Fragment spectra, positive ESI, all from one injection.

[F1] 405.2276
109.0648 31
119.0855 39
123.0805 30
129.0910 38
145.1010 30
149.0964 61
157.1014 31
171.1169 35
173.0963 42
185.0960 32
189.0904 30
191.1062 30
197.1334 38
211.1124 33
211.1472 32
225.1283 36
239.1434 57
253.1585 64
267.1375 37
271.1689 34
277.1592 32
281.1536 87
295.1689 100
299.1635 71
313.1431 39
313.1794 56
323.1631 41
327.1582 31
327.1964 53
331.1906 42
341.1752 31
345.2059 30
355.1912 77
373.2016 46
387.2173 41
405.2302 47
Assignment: The ion is C23H33O6+. RT 9.4 min.
Peak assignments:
109.0648 C7H9O+
119.0855 C9H11+
123.0805 C8H11O+
129.0910 C7H13O2+
145.1010 C11H13+
149.0964 C10H13O+
157.1014 C12H13+
171.1169 C13H15+
173.0963 C12H13O+
185.0960 C13H13O+
189.0904 C12H13O2+
191.1062 C12H15O2+
197.1334 C15H17+
211.1124 C15H15O+
211.1472 C16H19+
225.1283 C16H17O+
239.1434 C17H19O+
253.1585 C18H21O+
271.1689 C18H23O2+
277.1592 C20H21O+
295.1689 C20H23O2+
299.1635 C19H23O3+
313.1794 C20H25O3+
323.1631 C21H23O3+
327.1582 C20H23O4+
327.1964 C21H27O3+
331.1906 C20H27O4+
341.1752 C21H25O4+
345.2059 C21H29O4+
355.1912 C22H27O4+
373.2016 C22H29O5+
387.2173 C23H31O5+
405.2302 C23H33O6+ (precursor)

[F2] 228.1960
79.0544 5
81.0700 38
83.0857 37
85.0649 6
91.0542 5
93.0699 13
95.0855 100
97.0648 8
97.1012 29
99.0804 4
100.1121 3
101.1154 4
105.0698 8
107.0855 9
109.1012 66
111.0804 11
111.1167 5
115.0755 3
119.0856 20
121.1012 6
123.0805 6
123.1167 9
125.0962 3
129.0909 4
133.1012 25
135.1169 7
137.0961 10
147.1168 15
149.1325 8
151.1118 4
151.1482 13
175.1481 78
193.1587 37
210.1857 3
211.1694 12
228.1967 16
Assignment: The ion is C13H26NO2+. RT 9.4 min.
Peak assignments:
79.0544 C6H7+
81.0700 C6H9+
83.0857 C6H11+
85.0649 C5H9O+
91.0542 C7H7+
93.0699 C7H9+
95.0855 C7H11+
97.0648 C6H9O+
97.1012 C7H13+
105.0698 C8H9+
107.0855 C8H11+
109.1012 C8H13+
111.0804 C7H11O+
111.1167 C8H15+
119.0856 C9H11+
121.1012 C9H13+
123.0805 C8H11O+
123.1167 C9H15+
129.0909 C7H13O2+
133.1012 C10H13+
135.1169 C10H15+
147.1168 C11H15+
149.1325 C11H17+
151.1482 C11H19+
175.1481 C13H19+
193.1587 C13H21O+
211.1694 C13H23O2+
228.1967 C13H26NO2+ (precursor)

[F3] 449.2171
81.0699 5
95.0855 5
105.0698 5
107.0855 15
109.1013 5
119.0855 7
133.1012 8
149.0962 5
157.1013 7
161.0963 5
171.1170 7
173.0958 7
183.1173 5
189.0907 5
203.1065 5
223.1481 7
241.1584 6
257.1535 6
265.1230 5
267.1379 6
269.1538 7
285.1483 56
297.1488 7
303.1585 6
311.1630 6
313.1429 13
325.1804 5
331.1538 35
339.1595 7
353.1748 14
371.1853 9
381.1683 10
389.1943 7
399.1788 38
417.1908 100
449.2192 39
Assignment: C24H33O8+; most likely C24H32O8 as [M+H]+. No structure assigned. RT 9.4 min.
Peak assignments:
81.0699 C6H9+
95.0855 C7H11+
105.0698 C8H9+
107.0855 C8H11+
109.1013 C8H13+
119.0855 C9H11+
133.1012 C10H13+
149.0962 C10H13O+
157.1013 C12H13+
161.0963 C11H13O+
171.1170 C13H15+
173.0958 C12H13O+
183.1173 C14H15+
189.0907 C12H13O2+
203.1065 C13H15O2+
223.1481 C17H19+
241.1584 C17H21O+
257.1535 C17H21O2+
267.1379 C18H19O2+
269.1538 C18H21O2+
285.1483 C18H21O3+
297.1488 C19H21O3+
303.1585 C18H23O4+
311.1630 C20H23O3+
313.1429 C19H21O4+
325.1804 C21H25O3+
331.1538 C19H23O5+
339.1595 C21H23O4+
353.1748 C22H25O4+
371.1853 C22H27O5+
381.1683 C23H25O5+
399.1788 C23H27O6+
417.1908 C23H29O7+
449.2192 C24H33O8+ (precursor)

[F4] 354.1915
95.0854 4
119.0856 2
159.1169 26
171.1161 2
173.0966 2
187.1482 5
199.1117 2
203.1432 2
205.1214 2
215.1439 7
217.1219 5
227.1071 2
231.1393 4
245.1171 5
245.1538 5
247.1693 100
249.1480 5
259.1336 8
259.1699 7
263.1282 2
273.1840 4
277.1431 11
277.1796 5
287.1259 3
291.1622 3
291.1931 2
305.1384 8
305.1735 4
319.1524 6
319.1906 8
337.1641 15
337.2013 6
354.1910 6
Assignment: C18H28NO6+; most likely C18H24O6 as [M+NH4]+. No structure assigned. RT 9.4 min.
Peak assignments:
159.1169 C12H15+
187.1482 C14H19+
215.1439 C15H19O+
217.1219 C14H17O2+
245.1171 C15H17O3+
245.1538 C16H21O2+
247.1693 C16H23O2+
249.1480 C15H21O3+
259.1336 C16H19O3+
259.1699 C17H23O2+
277.1431 C16H21O4+
277.1796 C17H25O3+
305.1384 C17H21O5+
337.1641 C18H25O6+
354.1910 C18H28NO6+ (precursor)

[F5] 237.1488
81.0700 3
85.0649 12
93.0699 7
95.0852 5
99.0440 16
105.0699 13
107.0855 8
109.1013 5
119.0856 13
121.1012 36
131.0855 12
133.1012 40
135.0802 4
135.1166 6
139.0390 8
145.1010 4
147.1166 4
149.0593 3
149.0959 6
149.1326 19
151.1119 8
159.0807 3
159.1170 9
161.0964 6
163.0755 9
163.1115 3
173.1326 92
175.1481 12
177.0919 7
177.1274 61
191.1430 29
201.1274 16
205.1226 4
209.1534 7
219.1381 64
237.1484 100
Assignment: C14H21O3+; most likely C14H20O3 as [M+H]+. No structure assigned. RT 9.5 min.
Peak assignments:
85.0649 C5H9O+
93.0699 C7H9+
95.0852 C7H11+
99.0440 C5H7O2+
105.0699 C8H9+
107.0855 C8H11+
109.1013 C8H13+
119.0856 C9H11+
121.1012 C9H13+
131.0855 C10H11+
133.1012 C10H13+
135.0802 C9H11O+
135.1166 C10H15+
139.0390 C7H7O3+
145.1010 C11H13+
147.1166 C11H15+
149.0959 C10H13O+
149.1326 C11H17+
151.1119 C10H15O+
159.1170 C12H15+
161.0964 C11H13O+
163.0755 C10H11O2+
173.1326 C13H17+
175.1481 C13H19+
177.0919 C11H13O2+
177.1274 C12H17O+
191.1430 C13H19O+
201.1274 C14H17O+
209.1534 C13H21O2+
219.1381 C14H19O2+
237.1484 C14H21O3+ (precursor)

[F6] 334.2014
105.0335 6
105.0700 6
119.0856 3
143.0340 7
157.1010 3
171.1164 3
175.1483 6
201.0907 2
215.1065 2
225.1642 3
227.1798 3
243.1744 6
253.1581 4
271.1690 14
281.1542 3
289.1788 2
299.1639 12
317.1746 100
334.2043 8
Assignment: C19H28NO4+; most likely C19H24O4 as [M+NH4]+. No structure assigned. RT 9.5 min.
Peak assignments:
105.0335 C7H5O+
105.0700 C8H9+
143.0340 C6H7O4+
175.1483 C13H19+
243.1744 C17H23O+
253.1581 C18H21O+
271.1690 C18H23O2+
299.1639 C19H23O3+
317.1746 C19H25O4+
334.2043 C19H28NO4+ (precursor)

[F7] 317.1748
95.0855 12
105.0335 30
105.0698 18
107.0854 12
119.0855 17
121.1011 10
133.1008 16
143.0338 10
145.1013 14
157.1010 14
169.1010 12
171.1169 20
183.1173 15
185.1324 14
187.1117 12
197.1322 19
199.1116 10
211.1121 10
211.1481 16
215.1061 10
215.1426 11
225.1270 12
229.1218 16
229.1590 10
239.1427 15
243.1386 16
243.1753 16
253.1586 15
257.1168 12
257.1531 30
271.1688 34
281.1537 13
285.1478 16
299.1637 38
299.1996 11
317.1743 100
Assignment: The ion is C19H25O4+. RT 9.5 min.
Peak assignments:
95.0855 C7H11+
105.0335 C7H5O+
105.0698 C8H9+
107.0854 C8H11+
119.0855 C9H11+
121.1011 C9H13+
133.1008 C10H13+
143.0338 C6H7O4+
145.1013 C11H13+
157.1010 C12H13+
169.1010 C13H13+
171.1169 C13H15+
183.1173 C14H15+
185.1324 C14H17+
187.1117 C13H15O+
197.1322 C15H17+
199.1116 C14H15O+
211.1121 C15H15O+
211.1481 C16H19+
215.1061 C14H15O2+
215.1426 C15H19O+
225.1270 C16H17O+
229.1218 C15H17O2+
229.1590 C16H21O+
239.1427 C17H19O+
243.1386 C16H19O2+
243.1753 C17H23O+
253.1586 C18H21O+
257.1168 C16H17O3+
257.1531 C17H21O2+
271.1688 C18H23O2+
281.1537 C19H21O2+
285.1478 C18H21O3+
299.1637 C19H23O3+
317.1743 C19H25O4+ (precursor)

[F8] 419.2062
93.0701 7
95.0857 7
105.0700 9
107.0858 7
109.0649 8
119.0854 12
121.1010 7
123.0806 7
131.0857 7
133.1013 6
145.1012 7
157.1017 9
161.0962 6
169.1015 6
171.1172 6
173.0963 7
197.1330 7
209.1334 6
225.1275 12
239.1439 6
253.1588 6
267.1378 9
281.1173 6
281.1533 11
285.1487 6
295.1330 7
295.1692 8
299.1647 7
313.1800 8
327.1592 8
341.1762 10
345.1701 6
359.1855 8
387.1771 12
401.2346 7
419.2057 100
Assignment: The ion is C23H31O7+. RT 9.5 min.
Peak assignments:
93.0701 C7H9+
95.0857 C7H11+
105.0700 C8H9+
107.0858 C8H11+
109.0649 C7H9O+
119.0854 C9H11+
121.1010 C9H13+
123.0806 C8H11O+
131.0857 C10H11+
133.1013 C10H13+
145.1012 C11H13+
157.1017 C12H13+
161.0962 C11H13O+
169.1015 C13H13+
171.1172 C13H15+
173.0963 C12H13O+
197.1330 C15H17+
209.1334 C16H17+
225.1275 C16H17O+
239.1439 C17H19O+
253.1588 C18H21O+
267.1378 C18H19O2+
281.1533 C19H21O2+
285.1487 C18H21O3+
295.1692 C20H23O2+
299.1647 C19H23O3+
313.1800 C20H25O3+
327.1592 C20H23O4+
345.1701 C20H25O5+
359.1855 C21H27O5+
419.2057 C23H31O7+ (precursor)

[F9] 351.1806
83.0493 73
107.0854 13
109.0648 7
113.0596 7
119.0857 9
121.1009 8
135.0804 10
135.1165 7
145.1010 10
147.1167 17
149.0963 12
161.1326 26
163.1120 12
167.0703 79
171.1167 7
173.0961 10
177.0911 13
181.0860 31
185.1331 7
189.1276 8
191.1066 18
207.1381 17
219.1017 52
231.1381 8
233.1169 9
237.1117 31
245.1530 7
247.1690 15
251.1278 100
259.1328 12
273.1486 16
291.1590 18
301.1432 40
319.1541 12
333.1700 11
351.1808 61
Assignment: The ion is C19H27O6+. RT 9.5 min.
Peak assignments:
83.0493 C5H7O+
107.0854 C8H11+
109.0648 C7H9O+
113.0596 C6H9O2+
119.0857 C9H11+
121.1009 C9H13+
135.0804 C9H11O+
135.1165 C10H15+
145.1010 C11H13+
147.1167 C11H15+
149.0963 C10H13O+
161.1326 C12H17+
163.1120 C11H15O+
167.0703 C9H11O3+
171.1167 C13H15+
173.0961 C12H13O+
177.0911 C11H13O2+
181.0860 C10H13O3+
185.1331 C14H17+
189.1276 C13H17O+
191.1066 C12H15O2+
207.1381 C13H19O2+
219.1017 C13H15O3+
231.1381 C15H19O2+
233.1169 C14H17O3+
237.1117 C13H17O4+
245.1530 C16H21O2+
247.1690 C16H23O2+
251.1278 C14H19O4+
259.1328 C16H19O3+
273.1486 C17H21O3+
291.1590 C17H23O4+
301.1432 C18H21O4+
319.1541 C18H23O5+
333.1700 C19H25O5+
351.1808 C19H27O6+ (precursor)

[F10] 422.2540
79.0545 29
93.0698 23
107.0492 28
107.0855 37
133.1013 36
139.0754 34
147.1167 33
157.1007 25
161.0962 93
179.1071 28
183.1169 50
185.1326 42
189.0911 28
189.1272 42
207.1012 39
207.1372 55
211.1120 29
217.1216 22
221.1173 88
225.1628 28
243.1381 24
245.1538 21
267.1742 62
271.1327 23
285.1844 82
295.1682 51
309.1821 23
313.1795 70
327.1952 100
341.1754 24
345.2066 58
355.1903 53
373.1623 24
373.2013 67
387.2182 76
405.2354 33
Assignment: C23H36NO6+; most likely C23H32O6 as [M+NH4]+. No structure assigned. RT 9.5 min.
Peak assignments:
79.0545 C6H7+
93.0698 C7H9+
107.0492 C7H7O+
107.0855 C8H11+
133.1013 C10H13+
139.0754 C8H11O2+
147.1167 C11H15+
157.1007 C12H13+
161.0962 C11H13O+
179.1071 C11H15O2+
183.1169 C14H15+
185.1326 C14H17+
189.0911 C12H13O2+
189.1272 C13H17O+
207.1012 C12H15O3+
207.1372 C13H19O2+
211.1120 C15H15O+
217.1216 C14H17O2+
221.1173 C13H17O3+
225.1628 C17H21+
243.1381 C16H19O2+
245.1538 C16H21O2+
285.1844 C19H25O2+
295.1682 C20H23O2+
313.1795 C20H25O3+
327.1952 C21H27O3+
341.1754 C21H25O4+
345.2066 C21H29O4+
355.1903 C22H27O4+
373.2013 C22H29O5+
387.2182 C23H31O5+

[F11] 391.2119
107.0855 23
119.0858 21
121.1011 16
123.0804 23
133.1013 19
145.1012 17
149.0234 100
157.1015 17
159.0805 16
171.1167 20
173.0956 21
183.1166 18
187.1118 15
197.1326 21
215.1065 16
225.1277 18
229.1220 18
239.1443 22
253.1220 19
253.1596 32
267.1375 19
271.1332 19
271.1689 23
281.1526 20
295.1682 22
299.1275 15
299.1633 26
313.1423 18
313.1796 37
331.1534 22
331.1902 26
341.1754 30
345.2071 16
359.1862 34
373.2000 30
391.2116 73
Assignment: The ion is C22H31O6+. RT 9.6 min.
Peak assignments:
107.0855 C8H11+
119.0858 C9H11+
121.1011 C9H13+
123.0804 C8H11O+
133.1013 C10H13+
145.1012 C11H13+
149.0234 C8H5O3+
157.1015 C12H13+
159.0805 C11H11O+
171.1167 C13H15+
173.0956 C12H13O+
183.1166 C14H15+
187.1118 C13H15O+
197.1326 C15H17+
215.1065 C14H15O2+
225.1277 C16H17O+
229.1220 C15H17O2+
253.1596 C18H21O+
271.1332 C17H19O3+
271.1689 C18H23O2+
281.1526 C19H21O2+
295.1682 C20H23O2+
299.1633 C19H23O3+
313.1423 C19H21O4+
313.1796 C20H25O3+
331.1534 C19H23O5+
331.1902 C20H27O4+
341.1754 C21H25O4+
345.2071 C21H29O4+
359.1862 C21H27O5+
373.2000 C22H29O5+
391.2116 C22H31O6+ (precursor)

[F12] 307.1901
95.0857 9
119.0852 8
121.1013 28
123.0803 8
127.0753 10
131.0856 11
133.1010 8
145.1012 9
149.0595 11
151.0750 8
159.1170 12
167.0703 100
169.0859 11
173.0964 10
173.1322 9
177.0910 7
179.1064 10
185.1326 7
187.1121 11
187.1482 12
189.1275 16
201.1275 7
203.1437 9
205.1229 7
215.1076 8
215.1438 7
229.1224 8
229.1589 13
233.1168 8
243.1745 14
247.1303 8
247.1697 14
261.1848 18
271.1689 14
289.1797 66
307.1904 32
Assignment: The ion is C18H27O4+. RT 9.6 min.
Peak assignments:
95.0857 C7H11+
119.0852 C9H11+
121.1013 C9H13+
123.0803 C8H11O+
127.0753 C7H11O2+
131.0856 C10H11+
133.1010 C10H13+
145.1012 C11H13+
149.0595 C9H9O2+
151.0750 C9H11O2+
159.1170 C12H15+
167.0703 C9H11O3+
169.0859 C9H13O3+
173.0964 C12H13O+
173.1322 C13H17+
177.0910 C11H13O2+
179.1064 C11H15O2+
185.1326 C14H17+
187.1121 C13H15O+
187.1482 C14H19+
189.1275 C13H17O+
201.1275 C14H17O+
203.1437 C14H19O+
205.1229 C13H17O2+
215.1438 C15H19O+
229.1224 C15H17O2+
229.1589 C16H21O+
233.1168 C14H17O3+
243.1745 C17H23O+
247.1697 C16H23O2+
261.1848 C17H25O2+
271.1689 C18H23O2+
289.1797 C18H25O3+
307.1904 C18H27O4+ (precursor)

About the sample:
Source given for the study: environmental samples
Instrument: Q Exactive
Preparation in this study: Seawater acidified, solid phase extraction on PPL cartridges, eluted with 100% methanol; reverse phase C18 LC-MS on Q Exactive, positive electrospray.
Extract: solid phase extraction (PPL), methanol
Method: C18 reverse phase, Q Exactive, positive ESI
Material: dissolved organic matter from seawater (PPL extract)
Project: Lab ETNP 2017 and 2018
Keywords: DOM, marine metabolomes
MassIVE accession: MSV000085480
